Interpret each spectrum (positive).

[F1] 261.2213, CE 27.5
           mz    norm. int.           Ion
       67.055           438 C5H7+ (C13H22O lost)
       79.055           650 C6H7+ (C12H22O lost)
       81.071           503 C6H9+ (C12H20O lost)
       91.055           307 C7H7+ (C11H22O lost)
       93.070           797 C7H9+ (C11H20O lost)
       95.086           377 C7H11+ (C11H18O lost)
      105.070           201 C8H9+ (C10H20O lost)
      107.086           483 C8H11+ (C10H18O lost)
      121.101           430 C9H13+ (C9H16O lost)
      135.117           367 C10H15+ (C8H14O lost)
      149.133           317 C11H17+ (C7H12O lost)
      163.148           207 C12H19+ (C6H10O lost)
      243.211           303 C18H27+ (H2O lost)
      261.221           999 C18H29O+ precursor
ID: The ion is C18H29O+. Confidence 1.00.

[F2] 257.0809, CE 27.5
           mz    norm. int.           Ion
      131.049            58 C9H7O+ (C6H6O3 lost)
      141.070            73 C11H9+ (C4H4O4 lost)
      153.018           149 C7H5O4+ (C8H8 lost)
      169.065           110 C12H9O+ (C3H4O3 lost)
      183.081            49 C13H11O+ (C2H2O3 lost)
      186.067            61  C12H10O2+•
      196.052            71   C13H8O2+•
      197.060           154 C13H9O2+ (C2H4O2 lost)
      198.068           203  C13H10O2+•
      201.091            61 C13H13O2+ (C2O2 lost)
      211.076            89 C14H11O2+ (CH2O2 lost)
      214.063           274  C13H10O3+•
      229.086           431 C14H13O3+ (CO lost)
      257.081           999 C15H13O4+ precursor
ID: The ion is C15H13O4+. Confidence 1.00.

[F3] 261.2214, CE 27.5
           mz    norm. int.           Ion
       67.055           400 C5H7+ (C13H22O lost)
       79.055           492 C6H7+ (C12H22O lost)
       81.071           427 C6H9+ (C12H20O lost)
       91.055           268 C7H7+ (C11H22O lost)
       93.070           681 C7H9+ (C11H20O lost)
       95.086           334 C7H11+ (C11H18O lost)
      105.070           168 C8H9+ (C10H20O lost)
      107.086           418 C8H11+ (C10H18O lost)
      121.101           378 C9H13+ (C9H16O lost)
      135.117           320 C10H15+ (C8H14O lost)
      149.133           260 C11H17+ (C7H12O lost)
      163.148           183 C12H19+ (C6H10O lost)
      243.211           254 C18H27+ (H2O lost)
      261.222           999 C18H29O+ precursor
ID: The ion is C18H29O+. Confidence 1.00.

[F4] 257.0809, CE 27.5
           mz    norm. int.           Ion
      141.070            60 C11H9+ (C4H4O4 lost)
      169.065           102 C12H9O+ (C3H4O3 lost)
      183.081            52 C13H11O+ (C2H2O3 lost)
      186.068            48  C12H10O2+•
      196.052           112   C13H8O2+•
      197.060           194 C13H9O2+ (C2H4O2 lost)
      198.068           180  C13H10O2+•
      201.091            50 C13H13O2+ (C2O2 lost)
      211.076           129 C14H11O2+ (CH2O2 lost)
      214.063           284  C13H10O3+•
      229.086           357 C14H13O3+ (CO lost)
      239.071            52 C15H11O3+ (H2O lost)
      242.058            49  C14H10O4+•
      257.081           999 C15H13O4+ precursor
ID: The ion is C15H13O4+. Confidence 1.00.

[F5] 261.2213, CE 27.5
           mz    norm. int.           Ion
       81.071           500 C6H9+ (C12H20O lost)
       93.070           945 C7H9+ (C11H20O lost)
       95.086           606 C7H11+ (C11H18O lost)
      105.070           440 C8H9+ (C10H20O lost)
      107.086           590 C8H11+ (C10H18O lost)
      109.102           433 C8H13+ (C10H16O lost)
      119.086           455 C9H11+ (C9H18O lost)
      121.101           459 C9H13+ (C9H16O lost)
      133.101           599 C10H13+ (C8H16O lost)
      135.117           382 C10H15+ (C8H14O lost)
      147.117           433 C11H15+ (C7H14O lost)
      203.180           782 C15H23+ (C3H6O lost)
      243.211           776 C18H27+ (H2O lost)
      261.222           999 C18H29O+ precursor
ID: The ion is C18H29O+. Confidence 1.00.

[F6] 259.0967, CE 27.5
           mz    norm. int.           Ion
       91.055            99 C7H7+ (C8H8O4 lost)
      107.050           430 C7H7O+ (C8H8O3 lost)
      121.065           301 C8H9O+ (C7H6O3 lost)
      123.044           216 C7H7O2+ (C8H8O2 lost)
      135.044           402 C8H7O2+ (C7H8O2 lost)
      137.060            94 C8H9O2+ (C7H6O2 lost)
      149.060           251 C9H9O2+ (C6H6O2 lost)
      150.068           214   C9H10O2+•
      153.070           115 C12H9+ (C3H6O4 lost)
      181.065           165 C13H9O+ (C2H6O3 lost)
      198.068            86  C13H10O2+•
      213.091           227 C14H13O2+ (CH2O2 lost)
      241.086           116 C15H13O3+ (H2O lost)
      259.097           999 C15H15O4+ precursor
ID: Likely formula C15H14O4 ([M+H]+, ion C15H15O4+). Class: Stilbenes. Confidence 0.98.
Chance of each structure for C15H14O4 [M+H]+: COc1cc(O)cc(C=Cc2cccc(O)c2O)c1, p=0.13 | something else, p=0.87

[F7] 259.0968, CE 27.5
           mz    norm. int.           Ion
      107.050           164 C7H7O+ (C8H8O3 lost)
      153.070           161 C12H9+ (C3H6O4 lost)
      157.065           427 C11H9O+ (C4H6O3 lost)
      165.070           202 C13H9+ (C2H6O4 lost)
      171.081           299 C12H11O+ (C3H4O3 lost)
      181.065           343 C13H9O+ (C2H6O3 lost)
      183.081           290 C13H11O+ (C2H4O3 lost)
      185.060           272 C12H9O2+ (C3H6O2 lost)
      199.076           564 C13H11O2+ (C2H4O2 lost)
      213.091           198 C14H13O2+ (CH2O2 lost)
      215.107           999 C14H15O2+ (CO2 lost)
      217.086           129 C13H13O3+ (C2H2O lost)
      241.086           331 C15H13O3+ (H2O lost)
      259.097           979 C15H15O4+ precursor
ID: The ion is C15H15O4+. Confidence 0.99.

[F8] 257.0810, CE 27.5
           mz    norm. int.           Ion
      141.070           407 C11H9+ (C4H4O4 lost)
      153.070           106 C12H9+ (C3H4O4 lost)
      165.070           348 C13H9+ (C2H4O4 lost)
      168.057           101    C12H8O+•
      169.065           544 C12H9O+ (C3H4O3 lost)
      183.081           310 C13H11O+ (C2H2O3 lost)
      197.060           793 C13H9O2+ (C2H4O2 lost)
      197.096           146
      211.076           502 C14H11O2+ (CH2O2 lost)
      225.055           339 C14H9O3+ (CH4O lost)
      225.090           191
      226.099           162
      229.086           560 C14H13O3+ (CO lost)
      257.081           999 C15H13O4+ precursor
ID: The ion is C15H13O4+. Confidence 1.00.

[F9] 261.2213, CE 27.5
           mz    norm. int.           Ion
       67.055           526 C5H7+ (C13H22O lost)
       79.055           678 C6H7+ (C12H22O lost)
       81.071           591 C6H9+ (C12H20O lost)
       91.055           306 C7H7+ (C11H22O lost)
       93.071           872 C7H9+ (C11H20O lost)
       95.086           452 C7H11+ (C11H18O lost)
      105.070           228 C8H9+ (C10H20O lost)
      107.086           520 C8H11+ (C10H18O lost)
      121.101           454 C9H13+ (C9H16O lost)
      135.117           358 C10H15+ (C8H14O lost)
      149.133           285 C11H17+ (C7H12O lost)
      163.148           244 C12H19+ (C6H10O lost)
      243.211           318 C18H27+ (H2O lost)
      261.222           999 C18H29O+ precursor
ID: The ion is C18H29O+. Confidence 1.00.

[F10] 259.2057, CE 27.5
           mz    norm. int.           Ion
       69.071           263 C5H9+ (C13H18O lost)
       71.050           177 C4H7O+ (C14H20 lost)
       81.071           181 C6H9+ (C12H18O lost)
      105.070           236 C8H9+ (C10H18O lost)
      107.086           175 C8H11+ (C10H16O lost)
      119.086           443 C9H11+ (C9H16O lost)
      123.117           196 C9H15+ (C9H12O lost)
      133.101           286 C10H13+ (C8H14O lost)
      145.101           302 C11H13+ (C7H14O lost)
      159.117           272 C12H15+ (C6H12O lost)
      161.133           272 C12H17+ (C6H10O lost)
      175.148           725 C13H19+ (C5H8O lost)
      201.164           260 C15H21+ (C3H6O lost)
      259.206           999 C18H27O+ precursor
ID: The ion is C18H27O+. Class: Prenol lipids. Confidence 1.00.

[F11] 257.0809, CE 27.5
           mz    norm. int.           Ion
      141.070            50 C11H9+ (C4H4O4 lost)
      147.044            57 C9H7O2+ (C6H6O2 lost)
      169.065            89 C12H9O+ (C3H4O3 lost)
      183.081            40 C13H11O+ (C2H2O3 lost)
      186.068            65  C12H10O2+•
      187.075            33 C12H11O2+ (C3H2O2 lost)
      196.052            41
      197.060           142 C13H9O2+ (C2H4O2 lost)
      198.068           220  C13H10O2+•
      201.091            88 C13H13O2+ (C2O2 lost)
      211.075            63 C14H11O2+ (CH2O2 lost)
      214.062           345  C13H10O3+•
      229.086           509 C14H13O3+ (CO lost)
      257.081           999 C15H13O4+ precursor
ID: The ion is C15H13O4+. Confidence 1.00.

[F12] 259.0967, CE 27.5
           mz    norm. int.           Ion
      107.050           267 C7H7O+ (C8H8O3 lost)
      153.070           287 C12H9+ (C3H6O4 lost)
      157.065           295 C11H9O+ (C4H6O3 lost)
      171.081           229 C12H11O+ (C3H4O3 lost)
      181.065           728 C13H9O+ (C2H6O3 lost)
      185.060           204 C12H9O2+ (C3H6O2 lost)
      199.076           429 C13H11O2+ (C2H4O2 lost)
      209.060           518 C14H9O2+ (CH6O2 lost)
      213.091           127 C14H13O2+ (CH2O2 lost)
      217.086           273 C13H13O3+ (C2H2O lost)
      227.070           880 C14H11O3+ (CH4O lost)
      231.102           151 C14H15O3+ (CO lost)
      241.086           274 C15H13O3+ (H2O lost)
      259.097           999 C15H15O4+ precursor
ID: Likely formula C15H14O4 ([M+H]+, ion C15H15O4+). Confidence 0.91.

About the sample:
Source given for the study: Bletilla striata
MS platform: Q Exactive
Data set: Reference metabolome of Bletilla striata, several tissues, redundant spectra removed
